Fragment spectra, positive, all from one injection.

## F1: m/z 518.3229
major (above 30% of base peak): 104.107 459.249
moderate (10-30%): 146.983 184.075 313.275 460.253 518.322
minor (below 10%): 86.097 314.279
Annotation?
C24H50NO7P, [M+Na]+: LPC 16:0 or an isomer (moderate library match). Belongs to lysophosphatidylcholine. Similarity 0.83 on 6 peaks. It comes off at 6.4 min.
Annotated peaks: 86.097 C5H12N+; 104.107 C5H14NO+; 146.983 C2H5NaO4P+; 313.275 C19H37O3+; 459.249 C21H41NaO7P+ loss of C3H9N

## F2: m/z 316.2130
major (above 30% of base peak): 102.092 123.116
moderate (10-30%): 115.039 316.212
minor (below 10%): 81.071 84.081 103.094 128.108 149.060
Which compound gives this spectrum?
Ion C16H30NO5+, likely [M+H]+ of C16H29NO5; structure open. Likely class: Fatty Acyls. (p = 0.91). It comes off at 2.3 min.
Annotated peaks: 81.071 C6H9+; 84.081 C5H10N+; 102.092 C5H12NO+; 115.039 C5H7O3+; 123.116 C9H15+; 128.108 C7H14NO+; 149.060 C9H9O2+; 316.212 precursor
Possible structures for C16H29NO5 [M+H]+ (probability): COC(=O)CCC(=O)OCCN1C(C)(C)CC(O)CC1(C)C 0.11; CC1(C)CC(OC(=O)CCCC(=O)O)CC(C)(C)N1CCO (in silico) 0.03; COC(=O)CCC(=O)OC1CC(C)(C)N(CCO)C(C)(C)C1 (in silico) 0.03; none of these 0.83

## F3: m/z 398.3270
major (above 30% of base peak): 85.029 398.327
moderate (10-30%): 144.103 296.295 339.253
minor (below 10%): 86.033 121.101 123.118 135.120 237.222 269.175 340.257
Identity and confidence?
acylcarnitine; CAR 16:1; C23H43NO4; [M+H]+. It comes off at 6.3 min.
Annotated peaks: 85.029 C4H5O2+; 121.101 C9H13+; 123.118 C9H15+; 144.103 C7H14NO2+; 237.222 C16H29O+; 269.175 C15H25O4+; 296.295 C19H38NO+; 339.253 C20H35O4+ loss of C3H9N; 398.327 precursor

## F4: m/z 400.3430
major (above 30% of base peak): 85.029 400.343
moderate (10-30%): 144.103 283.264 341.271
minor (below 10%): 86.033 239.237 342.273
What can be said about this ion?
[M+H]+ of CAR 16:0, C23H45NO4 (rule-based lipid annotation). It comes off at 6.8 min.
Annotated peaks: 85.029 C4H5O2+; 144.103 C7H14NO2+; 239.237 C16H31O+; 283.264 C18H35O2+; 341.271 C20H37O4+ loss of C3H9N; 400.343 precursor

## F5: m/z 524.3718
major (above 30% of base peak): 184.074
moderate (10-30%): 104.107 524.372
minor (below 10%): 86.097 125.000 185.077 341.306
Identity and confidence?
Fragments are those of a lysophosphatidylcholine. Mass fits LPC 18:0, C26H54NO7P, as [M+H]+. The spectrum gives chain length, not branching or attachment site. It comes off at 7.0 min.
Annotated peaks: 86.097 C5H12N+; 104.107 C5H14NO+; 125.000 C2H6O4P+; 184.074 C5H15NO4P+; 341.306 C21H41O3+; 524.372 precursor

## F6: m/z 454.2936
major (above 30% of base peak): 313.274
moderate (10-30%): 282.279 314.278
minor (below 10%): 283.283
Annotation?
Fragments are those of a lysophosphatidylethanolamine. Mass fits LPE 16:0, C21H44NO7P, as [M+H]+. It comes off at 6.3 min.
Annotated peaks: 282.279 C18H36NO+; 313.274 C19H37O3+

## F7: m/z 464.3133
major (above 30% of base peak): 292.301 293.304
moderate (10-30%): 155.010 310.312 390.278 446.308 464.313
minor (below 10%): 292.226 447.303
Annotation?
Ion C23H47NO6P+, likely [M+H]+ of C23H46NO6P; structure open. Likely class: Glycerophospholipids. (p = 0.99). It comes off at 6.7 min.
Annotated peaks: 292.301 C20H38N+; 310.312 C20H40NO+; 390.278 C20H41NO4P+ loss of C3H6O2; 464.313 precursor
Possible structures for C23H46NO6P [M+H]+ (probability): CCCCCC=CCC=CCCCCCCCCNCCOP(=O)(O)OCC(O)CO (in silico) 0.14; none of these 0.86

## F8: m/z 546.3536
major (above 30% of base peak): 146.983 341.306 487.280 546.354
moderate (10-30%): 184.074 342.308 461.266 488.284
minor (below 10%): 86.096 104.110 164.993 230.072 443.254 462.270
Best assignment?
[M+Na]+ of C26H54NO7P. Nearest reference: LPC 18:0; the fit is partial. Belongs to lysophosphatidylcholine. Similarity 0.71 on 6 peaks. It comes off at 6.9 min.
Annotated peaks: 146.983 C2H5NaO4P+; 341.306 C21H41O3+; 443.254 C21H41NaO6P+; 487.280 C23H45NaO7P+ loss of C3H9N; 546.354 precursor

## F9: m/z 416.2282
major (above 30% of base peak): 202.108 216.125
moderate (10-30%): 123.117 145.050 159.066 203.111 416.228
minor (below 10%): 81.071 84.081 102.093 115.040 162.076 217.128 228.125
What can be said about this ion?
Ion C20H34NO8+, likely [M+H]+ of C20H33NO8; structure open. (p = 0.93). It comes off at 2.9 min.
Annotated peaks: 81.071 C6H9+; 84.081 C5H10N+; 123.117 C9H15+; 145.050 C6H9O4+; 159.066 C7H11O4+; 162.076 C6H12NO4+; 202.108 C9H16NO4+; 216.125 C10H18NO4+; 228.125 C11H18NO4+; 416.228 precursor
Possible structures for C20H33NO8 [M+H]+ (probability): COC(=O)CCC(=O)OC1CC(C)(C)N(CCOC(=O)CCC(=O)O)C(C)(C)C1 (in silico) 0.21; none of these 0.79

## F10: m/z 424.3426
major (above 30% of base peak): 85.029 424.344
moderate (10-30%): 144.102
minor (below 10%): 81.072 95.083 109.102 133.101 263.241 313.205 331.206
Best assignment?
The ion is C25H46NO4+. Likely class: Fatty Acyls. (p = 1.00). It comes off at 6.6 min.
Annotated peaks: 85.029 C4H5O2+; 109.102 C8H13+; 133.101 C10H13+; 144.102 C7H14NO2+; 424.344 precursor

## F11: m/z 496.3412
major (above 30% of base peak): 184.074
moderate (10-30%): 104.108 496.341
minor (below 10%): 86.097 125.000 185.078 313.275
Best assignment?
Fragments are those of a lysophosphatidylcholine. Mass fits LPC 16:0, C24H50NO7P, as [M+H]+. The spectrum gives chain length, not branching or attachment site. It comes off at 6.4 min.
Annotated peaks: 86.097 C5H12N+; 104.108 C5H14NO+; 125.000 C2H6O4P+; 184.074 C5H15NO4P+; 313.275 C19H37O3+; 496.341 precursor

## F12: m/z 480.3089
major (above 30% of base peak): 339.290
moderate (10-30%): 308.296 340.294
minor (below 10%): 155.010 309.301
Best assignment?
lysophosphatidylethanolamine; LPE 18:1; C23H46NO7P; [M+H]+. It comes off at 6.5 min.
Annotated peaks: 155.010 C3H8O5P+; 308.296 C20H38NO+; 339.290 C21H39O3+

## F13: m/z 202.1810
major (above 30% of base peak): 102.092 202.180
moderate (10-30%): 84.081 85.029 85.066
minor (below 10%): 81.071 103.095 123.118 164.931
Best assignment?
Putatively 4-Hydroxy-1-(2-hydroxyethyl)-2,2,6,6-tetramethylpiperidine (C11H23NO2, [M+H]+): CC1(C)CC(O)CC(C)(C)N1CCO. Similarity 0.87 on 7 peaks. It comes off at 0.3 min.
Annotated peaks: 81.071 C6H9+; 84.081 C5H10N+ tetrahydropyridinium (piperidine type); 85.066 C5H9O+; 102.092 C5H12NO+; 123.118 C9H15+ loss of C2H9NO2; 202.180 precursor

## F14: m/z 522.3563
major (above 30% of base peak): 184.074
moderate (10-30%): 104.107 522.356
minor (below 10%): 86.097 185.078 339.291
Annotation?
lysophosphatidylcholine; LPC 18:1; C26H52NO7P; [M+H]+. It comes off at 6.5 min.
Annotated peaks: 86.097 C5H12N+; 104.107 C5H14NO+; 184.074 C5H15NO4P+; 339.291 C21H39O3+; 522.356 precursor

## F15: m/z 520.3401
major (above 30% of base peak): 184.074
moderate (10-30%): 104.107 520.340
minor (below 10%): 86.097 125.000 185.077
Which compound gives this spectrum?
Lipid: LPC 18:2 (C26H50NO7P, [M+H]+). The chain is known only by its carbons and double bonds. It comes off at 6.2 min.
Annotated peaks: 86.097 C5H12N+; 104.107 C5H14NO+; 125.000 C2H6O4P+; 184.074 C5H15NO4P+; 520.340 precursor

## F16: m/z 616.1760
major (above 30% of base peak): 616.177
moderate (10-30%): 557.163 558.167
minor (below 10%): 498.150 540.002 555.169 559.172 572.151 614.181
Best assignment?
C22H25F3N9O9+ fits the precursor and fragments; [M+H]+ of C22H24F3N9O9. Structure not assigned. It comes off at 6.2 min.
Annotated peaks: 572.151 C20H21F3N9O8+ loss of C2H4O; 616.177 precursor

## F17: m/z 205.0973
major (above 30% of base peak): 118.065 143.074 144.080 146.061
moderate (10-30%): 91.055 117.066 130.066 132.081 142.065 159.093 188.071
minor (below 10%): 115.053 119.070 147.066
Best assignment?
[M+H]+ of Tryptophan (C11H12N2O2); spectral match. NC(Cc1c[nH]c2ccccc12)C(=O)O Stereochemistry is not determined. Class: Organoheterocyclic compounds > Indoles and derivatives. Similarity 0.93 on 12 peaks. It comes off at 0.8 min.
Annotated peaks: 91.055 C7H7+; 117.066 C4H9N2O2+ loss of C7H4; 118.065 C8H8N+ (piece *c1c[nH]c2ccccc12); 130.066 C9H8N+ indolylmethyl (quinolinium); 132.081 C9H10N+ (piece *Cc1c[nH]c2ccccc12); 142.065 C10H8N+ loss of CH5NO2; 143.074 C10H9N+•; 146.061 C9H8NO+ loss of C2H5NO; 159.093 C10H11N2+ tryptophan immonium; 188.071 C11H10NO2+ loss of NH3

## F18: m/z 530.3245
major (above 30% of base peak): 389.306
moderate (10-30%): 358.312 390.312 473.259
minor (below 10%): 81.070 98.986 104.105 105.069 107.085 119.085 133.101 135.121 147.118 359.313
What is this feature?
[M+H]+ of LPE 22:4, C27H48NO7P (rule-based lipid annotation). Double-bond position and branching are not determined. It comes off at 6.6 min.
Annotated peaks: 81.070 C6H9+; 107.085 C8H11+; 119.085 C9H11+; 147.118 C11H15+; 358.312 C24H40NO+; 389.306 C25H41O3+

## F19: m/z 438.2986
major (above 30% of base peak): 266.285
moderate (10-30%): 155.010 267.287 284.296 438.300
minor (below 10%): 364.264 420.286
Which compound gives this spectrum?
LPE O-16:1, C21H44NO6P, [M+H]+ (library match). (ether lysophosphatidylethanolamine). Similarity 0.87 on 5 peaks. It comes off at 6.6 min.
Annotated peaks: 155.010 C3H8O5P+; 266.285 C18H36N+; 284.296 C18H38NO+; 438.300 precursor

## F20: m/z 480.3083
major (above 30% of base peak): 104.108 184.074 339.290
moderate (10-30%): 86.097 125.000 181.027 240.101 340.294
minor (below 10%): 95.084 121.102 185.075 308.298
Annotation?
The ion is C23H47NO7P+. Likely class: Glycerophospholipids. (p = 1.00). It comes off at 6.6 min.
Annotated peaks: 86.097 C5H12N+; 104.108 C5H14NO+; 121.102 C9H13+; 125.000 C2H6O4P+; 181.027 C5H10O5P+; 184.074 C5H15NO4P+; 240.101 C8H19NO5P+; 339.290 C21H39O3+

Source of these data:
Organism: Mus musculus
Mass spectrometer: impact
Preparation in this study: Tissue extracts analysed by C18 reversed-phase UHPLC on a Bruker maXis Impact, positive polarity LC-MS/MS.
Material: vagina
Method: C18 RP-UHPLC positive maXis Impact
